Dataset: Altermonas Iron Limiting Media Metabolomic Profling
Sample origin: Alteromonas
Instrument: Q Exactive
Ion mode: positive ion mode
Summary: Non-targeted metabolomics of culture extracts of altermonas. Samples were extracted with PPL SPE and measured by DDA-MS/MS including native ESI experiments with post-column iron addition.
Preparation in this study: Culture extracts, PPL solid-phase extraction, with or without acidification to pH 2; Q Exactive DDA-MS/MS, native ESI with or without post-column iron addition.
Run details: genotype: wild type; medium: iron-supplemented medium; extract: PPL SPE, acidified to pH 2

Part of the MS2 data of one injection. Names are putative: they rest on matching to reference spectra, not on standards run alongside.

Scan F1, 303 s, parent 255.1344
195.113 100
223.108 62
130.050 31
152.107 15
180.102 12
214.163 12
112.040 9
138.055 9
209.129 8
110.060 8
Tentative composition C12H19N2O4+. Estimated probability 0.51.
Fragment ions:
- 110.060: C6H8NO+
- 112.040: C5H6NO2+
- 130.050: C5H8NO3+
- 138.055: C7H8NO2+
- 152.107: C9H14NO+
- 180.102: C10H14NO2+
- 195.113: C10H15N2O2+
- 209.129: C11H17N2O2+
- 223.108: C11H15N2O3+

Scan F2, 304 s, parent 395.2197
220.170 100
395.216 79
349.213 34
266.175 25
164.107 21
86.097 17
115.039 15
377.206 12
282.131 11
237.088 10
C20H31N2O6+; most likely C20H30N2O6 as [M+H]+. No structure assigned. Likely class: Carboxylic acids and derivatives. Estimated probability 0.92.
Fragment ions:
- 86.097: C5H12N+
- 115.039: C5H7O3+
- 164.107: C10H14NO+
- 220.170: C14H22NO+
- 237.088: C11H13N2O4+
- 266.175: C15H24NO3+
- 349.213: C19H29N2O4+
- 395.216: C20H31N2O6+ precursor

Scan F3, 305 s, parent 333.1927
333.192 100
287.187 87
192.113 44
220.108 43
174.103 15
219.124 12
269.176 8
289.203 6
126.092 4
C17H25N4O3+; most likely C17H24N4O3 as [M+H]+. No structure assigned. Estimated probability 0.88.
Fragment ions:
- 126.092: C7H12NO+
- 174.103: C10H12N3+
- 192.113: C10H14N3O+
- 219.124: C11H15N4O+
- 220.108: C11H14N3O2+
- 269.176: C16H21N4+
- 287.187: C16H23N4O+
- 289.203: C16H25N4O+
- 333.192: C17H25N4O3+ precursor

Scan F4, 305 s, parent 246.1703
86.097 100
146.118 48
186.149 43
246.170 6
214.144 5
Ion formula C12H24NO4+; adduct and structure open. Estimated probability 0.99.
Fragment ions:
- 86.097: C5H12N+
- 146.118: C7H16NO2+
- 186.149: C10H20NO2+
- 214.144: C11H20NO3+
- 246.170: C12H24NO4+ precursor

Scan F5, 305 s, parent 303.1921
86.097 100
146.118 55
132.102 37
C14H27N2O5+; most likely C14H26N2O5 as [M+H]+. No structure assigned. Estimated probability 0.97.
Fragment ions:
- 86.097: C5H12N+
- 132.102: C6H14NO2+
- 146.118: C7H16NO2+

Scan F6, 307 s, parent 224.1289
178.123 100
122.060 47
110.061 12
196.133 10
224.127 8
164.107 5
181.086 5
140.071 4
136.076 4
Ion formula C12H18NO3+; adduct and structure open. Estimated probability 1.00.
Fragment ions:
- 110.061: C6H8NO+
- 122.060: C7H8NO+
- 136.076: C8H10NO+
- 140.071: C7H10NO2+
- 164.107: C10H14NO+
- 178.123: C11H16NO+
- 181.086: C10H13O3+
- 196.133: C11H18NO2+
- 224.127: C12H18NO3+ precursor

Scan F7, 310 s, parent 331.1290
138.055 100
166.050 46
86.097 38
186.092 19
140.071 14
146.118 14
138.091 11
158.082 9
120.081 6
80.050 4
C17H19N2O5+; most likely C17H18N2O5 as [M+H]+. No structure assigned. Likely class: Carboxylic acids and derivatives. Estimated probability 0.96.
Fragment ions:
- 80.050: C5H6N+
- 86.097: C5H12N+
- 120.081: C8H10N+
- 138.055: C7H8NO2+
- 138.091: C8H12NO+
- 140.071: C7H10NO2+
- 158.082: C7H12NO3+
- 166.050: C8H8NO3+
- 186.092: C12H12NO+

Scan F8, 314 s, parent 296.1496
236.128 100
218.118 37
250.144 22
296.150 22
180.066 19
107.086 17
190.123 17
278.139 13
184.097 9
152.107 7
Ion formula C15H22NO5+; adduct and structure open. Estimated probability 1.00.
Fragment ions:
- 107.086: C8H11+
- 152.107: C9H14NO+
- 180.066: C9H10NO3+
- 184.097: C9H14NO3+
- 190.123: C12H16NO+
- 218.118: C13H16NO2+
- 236.128: C13H18NO3+
- 250.144: C14H20NO3+
- 278.139: C15H20NO4+
- 296.150: C15H22NO5+ precursor

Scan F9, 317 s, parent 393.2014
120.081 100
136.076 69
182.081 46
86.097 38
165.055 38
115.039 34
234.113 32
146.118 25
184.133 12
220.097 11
C20H29N2O6+; most likely C20H28N2O6 as [M+H]+. No structure assigned. Likely class: Carboxylic acids and derivatives. Estimated probability 0.99.
Fragment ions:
- 86.097: C5H12N+
- 115.039: C5H7O3+
- 120.081: C8H10N+
- 136.076: C8H10NO+
- 146.118: C7H16NO2+
- 165.055: C9H9O3+
- 182.081: C9H12NO3+
- 184.133: C10H18NO2+
- 220.097: C12H14NO3+
- 234.113: C13H16NO3+

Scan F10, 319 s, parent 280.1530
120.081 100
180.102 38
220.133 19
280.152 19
Ion formula C15H22NO4+; adduct and structure open. Likely class: Carboxylic acids and derivatives. Estimated probability 1.00.
Fragment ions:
- 120.081: C8H10N+
- 180.102: C10H14NO2+
- 220.133: C13H18NO2+
- 280.152: C15H22NO4+ precursor

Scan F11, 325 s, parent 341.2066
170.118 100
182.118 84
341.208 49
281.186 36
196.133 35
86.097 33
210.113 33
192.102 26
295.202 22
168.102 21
C17H29N2O5+; most likely C17H28N2O5 as [M+H]+. No structure assigned. Estimated probability 0.94.
Fragment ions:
- 86.097: C5H12N+
- 168.102: C9H14NO2+
- 170.118: C9H16NO2+
- 182.118: C10H16NO2+
- 192.102: C11H14NO2+
- 196.133: C11H18NO2+
- 210.113: C11H16NO3+
- 281.186: C15H25N2O3+
- 295.202: C16H27N2O3+
- 341.208: C17H29N2O5+ precursor
Possible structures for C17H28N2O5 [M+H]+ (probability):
- Perindoprilat, CCCC(NC(C)C(=O)N1C(C(=O)O)CC2CCCCC21)C(=O)O (0.10)
- other (0.90)

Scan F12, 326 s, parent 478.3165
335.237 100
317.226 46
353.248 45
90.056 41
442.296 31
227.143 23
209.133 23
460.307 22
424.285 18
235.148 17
Ion formula C27H44NO6+; adduct and structure open. Likely class: Steroids and steroid derivatives. Estimated probability 1.00.
Fragment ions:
- 90.056: C3H8NO2+
- 209.133: C16H17+
- 227.143: C16H19O+
- 235.148: C18H19+
- 317.226: C24H29+
- 335.237: C24H31O+
- 353.248: C24H33O2+
- 424.285: C27H38NO3+
- 442.296: C27H40NO4+
- 460.307: C27H42NO5+

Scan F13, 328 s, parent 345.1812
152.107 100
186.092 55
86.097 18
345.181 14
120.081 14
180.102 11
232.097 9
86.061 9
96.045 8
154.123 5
C19H25N2O4+; most likely C19H24N2O4 as [M+H]+. No structure assigned. Estimated probability 0.84.
Fragment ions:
- 86.061: C4H8NO+
- 86.097: C5H12N+
- 96.045: C5H6NO+
- 120.081: C8H10N+
- 152.107: C9H14NO+
- 154.123: C9H16NO+
- 180.102: C10H14NO2+
- 186.092: C12H12NO+
- 232.097: C13H14NO3+
- 345.181: C19H25N2O4+ precursor

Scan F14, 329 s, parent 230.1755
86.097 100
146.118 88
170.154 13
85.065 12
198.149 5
C12H24NO3+; most likely C12H23NO3 as [M+H]+. No structure assigned. Estimated probability 0.99.
Fragment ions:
- 85.065: C5H9O+
- 86.097: C5H12N+
- 146.118: C7H16NO2+
- 170.154: C10H20NO+
- 198.149: C11H20NO2+
Possible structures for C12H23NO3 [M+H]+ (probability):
- methyl 4-methyl-2-(pentanoylamino)pentanoate, CCCCC(=O)NC(CC(C)C)C(=O)OC (0.10)
- other (0.90)

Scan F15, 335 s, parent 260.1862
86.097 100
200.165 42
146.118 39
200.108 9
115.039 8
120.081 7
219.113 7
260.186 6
Ion formula C13H26NO4+; adduct and structure open. Likely class: Carboxylic acids and derivatives. Estimated probability 1.00.
Fragment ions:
- 86.097: C5H12N+
- 115.039: C5H7O3+
- 120.081: C8H10N+
- 146.118: C7H16NO2+
- 200.165: C11H22NO2+
- 260.186: C13H26NO4+ precursor

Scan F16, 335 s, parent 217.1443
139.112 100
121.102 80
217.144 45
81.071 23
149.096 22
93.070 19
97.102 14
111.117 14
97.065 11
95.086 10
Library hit: 10-Methoxy-10-oxodecanoic acid; C11H20O4; [M+H]+; COC(=O)CCCCCCCCC(=O)O. Shorthand FA 10:1;O2 methyl ester.
Fragment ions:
- 81.071: C6H9+
- 93.070: C7H9+
- 95.086: C7H11+
- 97.065: C6H9O+
- 97.102: C7H13+
- 111.117: C8H15+
- 121.102: C9H13+
- 139.112: C9H15O+
- 149.096: C10H13O+
- 217.144: C11H21O4+ precursor

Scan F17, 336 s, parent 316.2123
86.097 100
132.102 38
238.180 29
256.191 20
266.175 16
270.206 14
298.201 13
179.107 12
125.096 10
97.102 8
C16H30NO5+; most likely C16H29NO5 as [M+H]+. No structure assigned. Estimated probability 0.96.
Fragment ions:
- 86.097: C5H12N+
- 97.102: C7H13+
- 125.096: C8H13O+
- 132.102: C6H14NO2+
- 238.180: C14H24NO2+
- 256.191: C14H26NO3+
- 266.175: C15H24NO3+
- 270.206: C15H28NO3+
- 298.201: C16H28NO4+
Possible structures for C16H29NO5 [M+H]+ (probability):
- CC(C)CC(NC(=O)CCCCCCCCC(=O)O)C(=O)O (in silico) (0.13)
- CCC(C)C(NC(=O)CCCCCCCCC(=O)O)C(=O)O (in silico) (0.04)
- other (0.83)

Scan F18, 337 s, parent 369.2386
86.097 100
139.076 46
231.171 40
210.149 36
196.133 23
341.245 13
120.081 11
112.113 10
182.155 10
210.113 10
Ion C19H33N2O5+; neutral C19H32N2O5, RDBE 5; structure open.
Fragment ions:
- 86.097: C5H12N+
- 112.113: C7H14N+
- 120.081: C8H10N+
- 139.076: C8H11O2+
- 182.155: C11H20NO+
- 196.133: C11H18NO2+
- 210.113: C11H16NO3+
- 210.149: C12H20NO2+
- 231.171: C11H23N2O3+
- 341.245: C18H33N2O4+

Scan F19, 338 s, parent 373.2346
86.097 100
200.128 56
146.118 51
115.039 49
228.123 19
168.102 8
C18H33N2O6+; most likely C18H32N2O6 as [M+H]+. No structure assigned. Likely class: Carboxylic acids and derivatives. Estimated probability 0.98.
Fragment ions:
- 86.097: C5H12N+
- 115.039: C5H7O3+
- 146.118: C7H16NO2+
- 168.102: C9H14NO2+
- 200.128: C10H18NO3+
- 228.123: C11H18NO4+

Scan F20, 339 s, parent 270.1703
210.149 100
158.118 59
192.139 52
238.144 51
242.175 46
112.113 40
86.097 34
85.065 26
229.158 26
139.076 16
C14H24NO4+; most likely C14H23NO4 as [M+H]+. No structure assigned. Estimated probability 0.79.
Fragment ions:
- 85.065: C5H9O+
- 86.097: C5H12N+
- 112.113: C7H14N+
- 139.076: C8H11O2+
- 158.118: C8H16NO2+
- 192.139: C12H18NO+
- 210.149: C12H20NO2+
- 238.144: C13H20NO3+
- 242.175: C13H24NO3+

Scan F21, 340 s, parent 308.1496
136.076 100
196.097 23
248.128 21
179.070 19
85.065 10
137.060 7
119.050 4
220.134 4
Ion formula C16H22NO5+; adduct and structure open. Estimated probability 1.00.
Fragment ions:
- 85.065: C5H9O+
- 119.050: C8H7O+
- 136.076: C8H10NO+
- 137.060: C8H9O2+
- 179.070: C10H11O3+
- 196.097: C10H14NO3+
- 220.134: C13H18NO2+
- 248.128: C14H18NO3+

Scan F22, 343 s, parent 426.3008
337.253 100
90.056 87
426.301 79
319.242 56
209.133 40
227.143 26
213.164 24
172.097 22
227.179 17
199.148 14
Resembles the [M+H-2H2O]+ spectrum of Ala-DCA (CC(NC(=O)CCC(C)C1CCC2C3CCC4CC(O)CCC4(C)C3CC(O)C12C)C(=O)O, m/z 428.3159); the precursor differs by -H2. Ion formula C27H40NO3+. Treat the relationship as a lead only.
Fragment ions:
- 90.056: C3H8NO2+
- 172.097: C8H14NO3+
- 199.148: C15H19+
- 209.133: C16H17+
- 213.164: C16H21+
- 227.143: C16H19O+
- 227.179: C17H23+
- 319.242: C24H31+
- 337.253: C24H33O+
- 426.301: C27H40NO3+ precursor

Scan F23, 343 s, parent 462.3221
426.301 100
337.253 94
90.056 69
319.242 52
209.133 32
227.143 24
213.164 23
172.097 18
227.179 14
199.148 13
Ion formula C27H44NO5+; adduct and structure open. Estimated probability 1.00.
Fragment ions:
- 90.056: C3H8NO2+
- 172.097: C8H14NO3+
- 199.148: C15H19+
- 209.133: C16H17+
- 213.164: C16H21+
- 227.143: C16H19O+
- 227.179: C17H23+
- 319.242: C24H31+
- 337.253: C24H33O+
- 426.301: C27H40NO3+

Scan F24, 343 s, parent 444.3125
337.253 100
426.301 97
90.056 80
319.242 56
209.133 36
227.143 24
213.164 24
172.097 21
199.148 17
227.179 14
Ion formula C27H42NO4+; adduct and structure open. Likely class: Steroids and steroid derivatives. Estimated probability 1.00.
Fragment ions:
- 90.056: C3H8NO2+
- 172.097: C8H14NO3+
- 199.148: C15H19+
- 209.133: C16H17+
- 213.164: C16H21+
- 227.143: C16H19O+
- 227.179: C17H23+
- 319.242: C24H31+
- 337.253: C24H33O+
- 426.301: C27H40NO3+

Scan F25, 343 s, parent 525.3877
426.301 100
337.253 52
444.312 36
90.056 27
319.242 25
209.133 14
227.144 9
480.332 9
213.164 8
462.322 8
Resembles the [M+NH4]+ spectrum of Cholylsarcosine (CC(CCC(=O)N(C)CC(=O)O)C1CCC2C3C(O)CC4CC(O)CCC4(C)C3CC(O)C12C, m/z 497.3585); the precursor differs by +C2H4. Formula C29H49NO6, [M+NH4]+. The formula is firmer than the structure.
Fragment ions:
- 90.056: C3H8NO2+
- 209.133: C16H17+
- 213.164: C16H21+
- 227.144: C16H19O+
- 426.301: C27H40NO3+
- 444.312: C27H42NO4+
- 462.322: C27H44NO5+
- 480.332: C27H46NO6+

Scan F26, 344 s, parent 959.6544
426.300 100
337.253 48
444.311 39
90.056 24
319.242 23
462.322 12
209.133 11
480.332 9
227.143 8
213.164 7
Ion formula C54H91N2O12+; adduct and structure open. Estimated probability 0.99.
Fragment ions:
- 90.056: C3H8NO2+
- 209.133: C16H17+
- 213.164: C16H21+
- 227.143: C16H19O+
- 319.242: C24H31+
- 337.253: C24H33O+
- 426.300: C27H40NO3+
- 444.311: C27H42NO4+
- 462.322: C27H44NO5+
- 480.332: C27H46NO6+
Possible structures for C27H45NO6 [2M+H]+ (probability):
- Ala-CA, CC(NC(=O)CCC(C)C1CCC2C3C(O)CC4CC(O)CCC4(C)C3CC(O)C12C)C(=O)O (0.20)
- Cholylsarcosine, CC(CCC(=O)N(C)CC(=O)O)C1CCC2C3C(O)CC4CC(O)CCC4(C)C3CC(O)C12C (0.05)
- other (0.75)

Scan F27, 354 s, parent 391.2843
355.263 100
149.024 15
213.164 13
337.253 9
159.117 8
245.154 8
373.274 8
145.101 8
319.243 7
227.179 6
C24H40O5, seen as [M+H-H2O]+. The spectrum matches cholic acid, CC(CCC(=O)O)C1CCC2C3C(O)CC4CC(O)CCC4(C)C3CC(O)C12C (MSI level 2). Could also be 1,3,12-Trihydroxycholan-24-oic acid (CC(CCC(=O)O)C1CCC2C3CCC4CC(O)CC(O)C4(C)C3CC(O)C12C).
Fragment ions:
- 145.101: C11H13+
- 149.024: C8H5O3+
- 159.117: C12H15+
- 213.164: C16H21+
- 227.179: C17H23+
- 245.154: C16H21O2+
- 319.243: C24H31+
- 337.253: C24H33O+
- 355.263: C24H35O2+
- 373.274: C24H37O3+

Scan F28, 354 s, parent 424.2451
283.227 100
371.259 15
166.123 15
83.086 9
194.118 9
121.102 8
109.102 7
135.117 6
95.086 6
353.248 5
lysophosphatidylethanolamine; LPE 14:1; C19H38NO7P; [M+H]+.
Fragment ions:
- 83.086: C6H11+
- 95.086: C7H11+
- 109.102: C8H13+
- 121.102: C9H13+
- 135.117: C10H15+
- 166.123: C10H16NO+
- 194.118: C11H16NO2+
- 283.227: C17H31O3+

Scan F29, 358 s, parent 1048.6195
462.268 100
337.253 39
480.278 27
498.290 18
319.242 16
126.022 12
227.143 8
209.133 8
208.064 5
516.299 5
Ion formula C52H94N3O14S2+; adduct and structure open. This ion alone may not settle the call. Estimated probability 0.97.
Fragment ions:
- 126.022: C2H8NO3S+
- 208.064: C7H14NO4S+
- 227.143: C16H19O+
- 480.278: C26H42NO5S+

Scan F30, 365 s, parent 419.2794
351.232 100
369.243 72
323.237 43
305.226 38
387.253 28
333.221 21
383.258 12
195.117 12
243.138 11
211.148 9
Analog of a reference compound (CC(C)C(C)OC(=O)CCC(C)C1CCC2C3C(=O)CC4CC(O)CCC4(C)C3CC(=O)C12C); mass difference -56.0626, -C4H8. So [M+H]+ of C25H38O5.
Fragment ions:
- 195.117: C15H15+
- 211.148: C16H19+
- 243.138: C16H19O2+
- 305.226: C23H29+
- 323.237: C23H31O+
- 333.221: C24H29O+
- 351.232: C24H31O2+
- 369.243: C24H33O3+
- 383.258: C25H35O3+
- 387.253: C24H35O4+
